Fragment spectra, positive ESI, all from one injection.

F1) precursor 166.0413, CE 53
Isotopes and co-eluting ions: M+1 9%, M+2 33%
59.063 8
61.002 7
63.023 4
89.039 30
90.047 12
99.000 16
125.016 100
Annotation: Composition C9H9ClN+; not identified further. Likely class: Benzene and substituted derivatives. Eluted at 3.0 min.

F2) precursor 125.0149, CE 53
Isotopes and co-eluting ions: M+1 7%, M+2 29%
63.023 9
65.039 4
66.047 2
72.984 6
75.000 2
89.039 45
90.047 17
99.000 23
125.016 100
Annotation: Peaks explained: 99.000 C5H4Cl+, 89.039 C7H5+, 72.984 C3H2Cl+, 63.023 C5H3+. Composition C7H6Cl+; not identified further. Eluted at 3.0 min.

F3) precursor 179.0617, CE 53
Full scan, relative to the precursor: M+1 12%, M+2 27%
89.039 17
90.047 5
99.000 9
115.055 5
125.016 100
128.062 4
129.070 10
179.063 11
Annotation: Composition C11H12Cl+; not identified further. Likely class: Benzene and substituted derivatives. Eluted at 3.0 min.

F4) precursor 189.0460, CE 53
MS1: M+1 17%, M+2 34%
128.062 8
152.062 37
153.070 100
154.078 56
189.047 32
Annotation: Composition C12H10Cl+; not identified further. Eluted at 3.0 min.
Ranked candidates: 1-(8-chloronaphthalen-1-yl)ethanol, CC(O)c1cccc2cccc(Cl)c12 as [M+H-H2O]+ 0.14; Clc1ccc(-c2ccccc2)cc1 as [M+H]+ 0.05; other 0.81

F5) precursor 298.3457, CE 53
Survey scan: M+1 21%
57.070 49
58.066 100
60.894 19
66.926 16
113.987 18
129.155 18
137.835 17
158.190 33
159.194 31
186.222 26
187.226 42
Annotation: Peaks explained: 186.222 C12H28N+, 158.190 C10H24N+, 58.066 C3H8N+, 57.070 C4H9+. C20H44N+; most likely C20H44N as [M]+. No structure assigned. Likely class: Organonitrogen compounds. Eluted at 3.1 min.
Ranked candidates for C20H44N [M]+: Octyl-decyl-dimethylammonium, CCCCCCCCCC[N+](C)(C)CCCCCCCC 0.27; other 0.73

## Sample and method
Organism: Rattus norvegicus
Acquired on: Thermo Q Exactive Orbitrap
Sample metadata: treatment: fluoxetine; dose: 15 mg/kg/day; time: 3 weeks treatment; health: chronic social isolation (depression model); material: serum; chromatography: HILIC; SeQuant ZIC-HILIC (150 x 2.1mm,5um)
Dataset: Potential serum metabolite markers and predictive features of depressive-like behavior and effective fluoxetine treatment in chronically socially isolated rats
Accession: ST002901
